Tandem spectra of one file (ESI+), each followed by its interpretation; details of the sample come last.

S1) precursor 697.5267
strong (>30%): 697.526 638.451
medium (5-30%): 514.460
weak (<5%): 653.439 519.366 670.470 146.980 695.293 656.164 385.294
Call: [M+Na]+ of SM 32:1;O2, C37H75N2O6P. RT = 311 s.
Annotated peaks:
  697.526 = precursor
  638.451 = C34H66NNaO6P+ (C3H9N lost)

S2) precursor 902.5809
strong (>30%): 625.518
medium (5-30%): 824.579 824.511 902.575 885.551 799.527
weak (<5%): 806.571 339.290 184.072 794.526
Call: phosphatidylinositol; PI 38:5; C47H81O13P; [M+NH4]+. RT = 322 s.
Annotated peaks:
  902.575 = precursor
  885.551 = C47H82O13P+ (NH3 lost)
  824.579 = C46H83NO9P+ (CH2O4 lost)
  806.571 = C46H81NO8P+ (CH4O5 lost)
  339.290 = C21H39O3+

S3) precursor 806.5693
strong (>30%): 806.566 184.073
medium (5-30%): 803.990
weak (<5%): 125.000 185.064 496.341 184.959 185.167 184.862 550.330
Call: Level 3: PC 38:6 | C46H80NO8P | [M+H]+. RT = 369 s.
Annotated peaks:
  806.566 = precursor
  550.330 = C30H49NO6P+
  184.073 = C5H15NO4P+
  125.000 = C2H6O4P+

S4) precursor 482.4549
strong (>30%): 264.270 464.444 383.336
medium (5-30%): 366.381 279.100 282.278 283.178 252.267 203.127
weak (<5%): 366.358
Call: Head-group and chain ions give ceramide: Cer 18:1;O2/12:0, C30H59NO3, [M+H]+. Double-bond positions are not determined. RT = 333 s.
Annotated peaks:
  464.444 = C30H58NO2+ (H2O lost)
  282.278 = C18H36NO+
  264.270 = C18H34N+
  252.267 = C17H34N+

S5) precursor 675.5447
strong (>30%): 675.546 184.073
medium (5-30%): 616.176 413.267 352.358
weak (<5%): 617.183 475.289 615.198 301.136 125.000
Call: Lipid: SM 32:1;O2 (C37H75N2O6P, [M+H]+). Sum composition; the individual chains are not resolved. RT = 318 s.
Annotated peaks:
  675.546 = precursor
  352.358 = C23H46NO+
  184.073 = C5H15NO4P+

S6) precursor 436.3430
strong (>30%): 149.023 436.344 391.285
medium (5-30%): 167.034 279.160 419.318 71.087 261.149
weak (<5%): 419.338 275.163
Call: Likely formula C26H42O4 ([M+NH4]+, ion C26H46NO4+). Class: Benzene and substituted derivatives. RT = 300 s.
Annotated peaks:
  436.344 = precursor
  419.318 = C26H43O4+ (NH3 lost)
  391.285 = C24H39O4+ (C2H7N lost)
  279.160 = C16H23O4+
  167.034 = C8H7O4+
  149.023 = C8H5O3+
  71.087 = C5H11+

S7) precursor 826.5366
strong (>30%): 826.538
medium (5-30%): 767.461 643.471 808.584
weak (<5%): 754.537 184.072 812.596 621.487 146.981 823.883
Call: Likely formula C46H78NO8P ([M+Na]+, ion C46H78NNaO8P+). Class: Glycerophospholipids. RT = 339 s.
Annotated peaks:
  826.538 = precursor
  767.461 = C43H69NaO8P+ (C3H9N lost)
  146.981 = C2H5NaO4P+

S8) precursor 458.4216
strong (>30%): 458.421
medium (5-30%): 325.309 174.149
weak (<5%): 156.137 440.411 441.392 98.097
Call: Composition C27H56NO4+; not identified further. Class: Fatty Acyls. RT = 310 s.
Annotated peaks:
  458.421 = precursor
  440.411 = C27H54NO3+ (H2O lost)
  325.309 = C21H41O2+
  174.149 = C9H20NO2+

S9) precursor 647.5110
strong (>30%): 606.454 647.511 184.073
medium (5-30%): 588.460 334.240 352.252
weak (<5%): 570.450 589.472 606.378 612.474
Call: SM 30:1;O2, C35H71N2O6P, [M+H]+; sphingomyelin by its class-specific fragments. RT = 266 s.
Annotated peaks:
  647.511 = precursor
  184.073 = C5H15NO4P+

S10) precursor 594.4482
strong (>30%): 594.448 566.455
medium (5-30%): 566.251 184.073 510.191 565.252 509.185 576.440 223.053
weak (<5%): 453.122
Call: [M+H]+ of LPC 23:0, C31H64NO7P (rule-based lipid annotation). RT = 287 s.
Annotated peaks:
  594.448 = precursor
  576.440 = C31H63NO6P+ (H2O lost)
  566.455 = C30H65NO6P+ (CO lost)
  184.073 = C5H15NO4P+

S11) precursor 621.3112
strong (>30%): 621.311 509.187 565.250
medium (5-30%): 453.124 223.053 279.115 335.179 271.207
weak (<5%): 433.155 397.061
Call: Likely formula C33H50O7P2 ([M+H]+, ion C33H51O7P2+). Class: Benzene and substituted derivatives. RT = 284 s.
Annotated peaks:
  621.311 = precursor
  565.250 = C29H43O7P2+ (C4H8 lost)
  509.187 = C25H35O7P2+
  453.124 = C21H27O7P2+
  433.155 = C19H31O7P2+
  397.061 = C17H19O7P2+
  271.207 = C19H27O+
  223.053 = C11H12O3P+
Ranked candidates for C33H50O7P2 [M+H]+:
  CC(C)(C)c1ccc(OP2OCC3(CO2)COP(=O)(Oc2ccc(C(C)(C)C)cc2C(C)(C)C)OC3)c(C(C)(C)C)c1, p=0.30
  CC(C)(C)c1ccc(OP2(=O)OCC3(CO2)COP(=O)(c2ccc(C(C)(C)C)cc2C(C)(C)C)OC3)c(C(C)(C)C)c1 (in silico), p=0.04
  none of these, p=0.66

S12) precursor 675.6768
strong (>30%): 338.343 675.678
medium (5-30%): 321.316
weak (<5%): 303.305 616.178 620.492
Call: Composition C44H87N2O2+; not identified further. Class: Fatty Acyls. RT = 280 s.
Annotated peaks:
  675.678 = precursor
  338.343 = C22H44NO+
  321.316 = C22H41O+
  303.305 = C22H39+

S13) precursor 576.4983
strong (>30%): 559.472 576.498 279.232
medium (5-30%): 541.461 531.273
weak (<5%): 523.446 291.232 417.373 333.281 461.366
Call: Likely formula C36H62O4 ([M+NH4]+, ion C36H66NO4+). RT = 262 s.
Annotated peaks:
  576.498 = precursor
  559.472 = C36H63O4+ (NH3 lost)
  541.461 = C36H61O3+ (H2O + NH3 lost)
  279.232 = C18H31O2+

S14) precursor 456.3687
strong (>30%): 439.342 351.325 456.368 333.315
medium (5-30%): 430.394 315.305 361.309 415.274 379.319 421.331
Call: Composition C26H50NO5+; not identified further. RT = 244 s.
Annotated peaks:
  456.368 = precursor
  439.342 = C26H47O5+ (NH3 lost)
  421.331 = C26H45O4+ (H2O + NH3 lost)
  379.319 = C24H43O3+ (C2H7NO2 lost)
  361.309 = C24H41O2+ (C2H9NO3 lost)
  351.325 = C23H43O2+
  333.315 = C23H41O+
  315.305 = C23H39+

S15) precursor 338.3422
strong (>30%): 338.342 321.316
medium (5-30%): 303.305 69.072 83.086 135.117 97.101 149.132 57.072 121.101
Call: Composition C22H44NO+; not identified further. Class: Fatty Acyls. RT = 271 s.
Annotated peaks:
  338.342 = precursor
  321.316 = C22H41O+ (NH3 lost)
  303.305 = C22H39+ (H2O + NH3 lost)
  149.132 = C11H17+
  135.117 = C10H15+
  121.101 = C9H13+
  97.101 = C7H13+
  83.086 = C6H11+

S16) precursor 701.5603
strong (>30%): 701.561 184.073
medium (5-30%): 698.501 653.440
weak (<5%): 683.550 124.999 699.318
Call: Lipid: SM 34:2;O2 (C39H77N2O6P, [M+H]+). RT = 326 s.
Annotated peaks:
  701.561 = precursor
  184.073 = C5H15NO4P+

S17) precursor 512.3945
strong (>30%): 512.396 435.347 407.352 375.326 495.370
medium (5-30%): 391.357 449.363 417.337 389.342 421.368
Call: Likely formula C29H50O6 ([M+NH4]+, ion C29H54NO6+). RT = 297 s.
Annotated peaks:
  512.396 = precursor
  495.370 = C29H51O6+ (NH3 lost)
  449.363 = C28H49O4+ (CH5NO2 lost)
  435.347 = C27H47O4+ (C2H7NO2 lost)
  421.368 = C27H49O3+ (C2H5NO3 lost)
  417.337 = C27H45O3+ (C2H9NO3 lost)
  407.352 = C26H47O3+
  391.357 = C26H47O2+
  389.342 = C26H45O2+
  375.326 = C25H43O2+

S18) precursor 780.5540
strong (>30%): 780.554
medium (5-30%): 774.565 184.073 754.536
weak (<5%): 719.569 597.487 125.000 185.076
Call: Lipid: PC 36:5 (C44H78NO8P, [M+H]+). RT = 334 s.
Annotated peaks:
  780.554 = precursor
  754.536 = C42H77NO8P+ (C2H2 lost)
  184.073 = C5H15NO4P+

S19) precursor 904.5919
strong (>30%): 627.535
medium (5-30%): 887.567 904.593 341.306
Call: Likely formula C47H83O13P ([M+NH4]+, ion C47H87NO13P+). Class: Glycerophospholipids. RT = 355 s.
Annotated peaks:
  904.593 = precursor
  887.567 = C47H84O13P+ (NH3 lost)
  627.535 = C41H71O4+
  341.306 = C21H41O3+

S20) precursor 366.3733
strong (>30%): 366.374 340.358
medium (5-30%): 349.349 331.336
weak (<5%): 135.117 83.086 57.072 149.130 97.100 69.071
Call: Composition C24H48NO+; not identified further. RT = 325 s.
Annotated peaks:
  366.374 = precursor
  349.349 = C24H45O+ (NH3 lost)
  340.358 = C22H46NO+ (C2H2 lost)
  331.336 = C24H43+ (H2O + NH3 lost)
  135.117 = C10H15+
  97.100 = C7H13+
  83.086 = C6H11+
  69.071 = C5H9+

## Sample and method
Source: Mus musculus
Study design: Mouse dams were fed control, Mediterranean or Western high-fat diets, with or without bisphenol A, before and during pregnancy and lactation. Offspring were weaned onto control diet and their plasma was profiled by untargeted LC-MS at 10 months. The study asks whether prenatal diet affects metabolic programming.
Treatment: maternal control diet plus BPA
Material: plasma
Time: 10 months
Study: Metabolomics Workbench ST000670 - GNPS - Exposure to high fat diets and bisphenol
